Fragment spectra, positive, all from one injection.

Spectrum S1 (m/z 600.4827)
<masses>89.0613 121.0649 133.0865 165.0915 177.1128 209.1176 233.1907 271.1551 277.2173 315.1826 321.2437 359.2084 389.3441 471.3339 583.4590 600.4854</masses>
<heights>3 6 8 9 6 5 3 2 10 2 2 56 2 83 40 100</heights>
<assignment>"" "C8H9O+" "" "C10H13O2+" "" "C12H17O3+" "" "" "C18H29O2+" "" "" "C18H31O7+" "" "C26H47O7+ (C8H19N lost)" "C34H63O7+ (NH3 lost)" "precursor"</assignment>
-> Ion C34H66NO7+, likely [M+NH4]+ of C34H62O7; structure open. (p = 0.99). tR 3.5 min.
Chance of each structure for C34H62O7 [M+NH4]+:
CCCCCCCCOCCOCCOCCOCCOCCOCCOc1ccc(C(C)(C)CC(C)(C)C)cc1 (in silico): 0.10
CC(C)(C)CC(C)(C)c1ccc(OCCOCCOCCOCCOCCOCCO)c(C(C)(C)CC(C)(C)C)c1 (in silico): 0.09
not listed: 0.81

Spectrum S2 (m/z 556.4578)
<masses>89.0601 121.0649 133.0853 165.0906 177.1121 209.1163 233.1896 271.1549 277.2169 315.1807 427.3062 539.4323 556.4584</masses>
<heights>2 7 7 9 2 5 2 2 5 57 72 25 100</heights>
<assignment>"" "C8H9O+" "" "C10H13O2+" "" "C12H17O3+" "" "" "C18H29O2+" "C16H27O6+" "C24H43O6+ (C8H19N lost)" "C32H59O6+ (NH3 lost)" "precursor"</assignment>
-> Ion C32H62NO6+, likely [M+NH4]+ of C32H58O6; structure open. (p = 0.99). tR 3.6 min.
Chance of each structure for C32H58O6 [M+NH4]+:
CCCCCCCCOCCOCCOCCOCCOCCOc1ccc(C(C)(C)CC(C)(C)C)cc1 (in silico): 0.13
CCCCC(CC)COCCOCCOCCOCCOCCOc1ccc(C(C)(C)CC(C)(C)C)cc1 (in silico): 0.06
not listed: 0.81

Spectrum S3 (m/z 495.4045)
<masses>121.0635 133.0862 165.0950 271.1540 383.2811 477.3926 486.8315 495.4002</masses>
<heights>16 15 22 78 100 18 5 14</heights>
<assignment>"" "" "" "C14H23O5+" "C22H39O5+ (C8H16 lost)" "C30H53O4+ (H2O lost)" "" "precursor"</assignment>
-> Ion formula C30H55O5+; adduct and structure open. Another ion of the same compound would help confirm this. (p = 0.93). tR 3.8 min.

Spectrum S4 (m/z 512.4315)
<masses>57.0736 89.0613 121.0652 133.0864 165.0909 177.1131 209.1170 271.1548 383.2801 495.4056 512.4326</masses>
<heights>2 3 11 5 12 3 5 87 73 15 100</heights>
<assignment>"" "" "C8H9O+" "" "C10H13O2+" "" "C12H17O3+" "C14H23O5+" "C22H39O5+ (C8H19N lost)" "C30H55O5+ (NH3 lost)" "precursor"</assignment>
-> Ion C30H58NO5+, likely [M+NH4]+ of C30H54O5; structure open. (p = 0.99). tR 3.9 min.
Chance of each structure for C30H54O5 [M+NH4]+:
CCCCCCCCOCCOCCOCCOCCOc1ccc(C(C)(C)CC(C)(C)C)cc1 (in silico): 0.13
not listed: 0.87

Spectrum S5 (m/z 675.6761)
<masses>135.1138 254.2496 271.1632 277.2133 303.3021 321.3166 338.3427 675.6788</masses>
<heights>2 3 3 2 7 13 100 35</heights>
<assignment>"" "" "" "" "C17H39N2O2+" "C22H41O+" "C22H44NO+" "precursor"</assignment>
-> Ion formula C44H87N2O2+; adduct and structure open. (p = 0.98). tR 4.5 min.

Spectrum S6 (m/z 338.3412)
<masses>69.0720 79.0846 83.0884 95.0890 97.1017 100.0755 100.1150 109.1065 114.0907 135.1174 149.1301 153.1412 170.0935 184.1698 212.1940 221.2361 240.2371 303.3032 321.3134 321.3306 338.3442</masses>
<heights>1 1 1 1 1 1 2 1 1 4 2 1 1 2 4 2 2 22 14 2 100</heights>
<assignment>"" "" "" "" "C7H13+" "" "" "" "" "C10H15+" "" "" "" "C11H22NO+ (C11H22 lost)" "" "" "" "C22H39+ (H2O + NH3 lost)" "" "" "precursor"</assignment>
-> Ion formula C22H44NO+; adduct and structure open. (p = 0.98). tR 4.6 min.

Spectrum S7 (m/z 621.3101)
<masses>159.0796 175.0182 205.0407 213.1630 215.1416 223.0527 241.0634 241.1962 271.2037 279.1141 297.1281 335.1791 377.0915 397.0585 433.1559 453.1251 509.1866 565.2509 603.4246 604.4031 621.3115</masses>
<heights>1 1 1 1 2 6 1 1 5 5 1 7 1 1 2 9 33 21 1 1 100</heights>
<assignment>"" "" "" "" "" "C11H12O3P+" "" "" "" "C15H20O3P+" "" "" "" "" "C19H31O7P2+ (C14H20 lost)" "C21H27O7P2+ (C12H24 lost)" "C25H35O7P2+ (C8H16 lost)" "C29H43O7P2+ (C4H8 lost)" "" "" "precursor"</assignment>
-> Ion C33H51O7P2+, likely [M+H]+ of C33H50O7P2; structure open. (p = 0.94). tR 4.6 min.
Chance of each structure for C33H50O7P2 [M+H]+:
CC(C)(C)c1ccc(OP2OCC3(CO2)COP(=O)(Oc2ccc(C(C)(C)C)cc2C(C)(C)C)OC3)c(C(C)(C)C)c1: 0.30
CC(C)(C)c1ccc(OP2(=O)OCC3(CO2)COP(=O)(c2ccc(C(C)(C)C)cc2C(C)(C)C)OC3)c(C(C)(C)C)c1 (in silico): 0.04
not listed: 0.66

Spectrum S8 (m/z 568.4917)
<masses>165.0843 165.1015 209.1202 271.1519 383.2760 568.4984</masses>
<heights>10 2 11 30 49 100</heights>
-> Not annotated. tR 5.0 min.

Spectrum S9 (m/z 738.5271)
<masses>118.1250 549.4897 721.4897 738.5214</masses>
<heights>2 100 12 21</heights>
<assignment>"" "C35H65O4+ (C3H12NO6P lost)" "" "precursor"</assignment>
-> phosphatidylglycerol (or its isomer BMP); PG 32:1; C38H73O10P; [M+NH4]+. Only the total of carbons and double bonds is known. tR 5.2 min.

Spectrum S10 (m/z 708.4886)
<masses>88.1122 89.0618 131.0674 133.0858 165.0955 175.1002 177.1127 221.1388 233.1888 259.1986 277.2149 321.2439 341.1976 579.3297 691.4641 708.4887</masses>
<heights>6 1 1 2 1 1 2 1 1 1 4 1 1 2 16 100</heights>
<assignment>"" "" "" "C6H13O3+" "" "" "C8H17O4+" "C10H21O5+" "" "" "C18H29O2+" "C20H33O3+" "" "" "C36H67O12+ (NH3 lost)" "precursor"</assignment>
-> Ion formula C36H70NO12+; adduct and structure open. (p = 0.99). tR 5.2 min.

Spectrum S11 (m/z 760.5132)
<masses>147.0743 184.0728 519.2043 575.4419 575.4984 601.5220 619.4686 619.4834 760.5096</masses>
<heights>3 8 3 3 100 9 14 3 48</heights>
<assignment>"" "C5H15NO4P+" "" "" "" "C39H69O4+ (CH6NO6P lost)" "C34H68O7P+ (C6H7NO3 lost)" "" "precursor"</assignment>
-> Ion formula C40H75NO10P+; adduct and structure open. Class: Glycerophospholipids. (p = 1.00). tR 5.3 min.

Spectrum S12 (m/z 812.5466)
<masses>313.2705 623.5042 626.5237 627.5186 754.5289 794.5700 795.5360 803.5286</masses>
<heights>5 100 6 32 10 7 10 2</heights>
<assignment>"" "" "" "C37H71O7+ (C7H8NO3P lost)" "" "" "" ""</assignment>
-> Level 3: PG 38:6 | C44H75O10P | [M+NH4]+. tR 5.3 min.

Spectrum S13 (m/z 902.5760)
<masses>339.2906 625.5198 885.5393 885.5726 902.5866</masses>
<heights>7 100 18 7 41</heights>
<assignment>"C21H39O3+" "" "" "" "precursor"</assignment>
-> Ion C47H85NO13P+, likely [M+NH4]+ of C47H81O13P; structure open. (p = 1.00). tR 5.3 min.

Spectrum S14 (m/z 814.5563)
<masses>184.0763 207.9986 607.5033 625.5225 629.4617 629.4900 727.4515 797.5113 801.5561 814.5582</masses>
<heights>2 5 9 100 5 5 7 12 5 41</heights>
<assignment>"" "" "" "C41H69O4+ (C3H12NO6P lost)" "" "" "C39H68O10P+ (C5H13N lost)" "" "" "precursor"</assignment>
-> [M+NH4]+ of PG 38:5, C44H77O10P (rule-based lipid annotation). tR 5.4 min.

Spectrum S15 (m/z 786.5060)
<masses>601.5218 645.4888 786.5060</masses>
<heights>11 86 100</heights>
<assignment>"" "C43H65O4+ (C2H8NO4P lost)" "precursor"</assignment>
-> [M+H]+ of PE 40:9, C45H72NO8P (rule-based lipid annotation). tR 5.5 min.

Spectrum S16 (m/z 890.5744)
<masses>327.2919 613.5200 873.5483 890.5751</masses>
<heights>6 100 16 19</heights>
<assignment>"" "C40H69O4+" "C46H82O13P+ (NH3 lost)" "precursor"</assignment>
-> Ion C46H85NO13P+, likely [M+NH4]+ of C46H81O13P; structure open. Class: Glycerophospholipids. (p = 0.99). tR 5.5 min.

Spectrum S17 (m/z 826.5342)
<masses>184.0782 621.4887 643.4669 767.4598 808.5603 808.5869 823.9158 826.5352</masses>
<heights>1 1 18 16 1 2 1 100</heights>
<assignment>"" "" "" "C43H69NaO8P+ (C3H9N lost)" "" "" "" "precursor"</assignment>
-> Ion C46H78NNaO8P+, likely [M+Na]+ of C46H78NO8P; structure open. (p = 0.99). tR 5.5 min.

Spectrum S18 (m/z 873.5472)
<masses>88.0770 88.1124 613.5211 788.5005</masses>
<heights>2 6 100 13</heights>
<assignment>"" "" "C40H69O4+" "C45H73O9P+•"</assignment>
-> [M+H]+ of PI 37:4, C46H81O13P. (p = 0.98). tR 5.5 min.

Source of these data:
Organism or sample type: Rattus norvegicus
Sample metadata: material: isolated skeletal muscle mitochondria (gastrocnemius); method: positive mode; treatment: 10 minutes exercise; strain: low capacity runner (LCR)
Title: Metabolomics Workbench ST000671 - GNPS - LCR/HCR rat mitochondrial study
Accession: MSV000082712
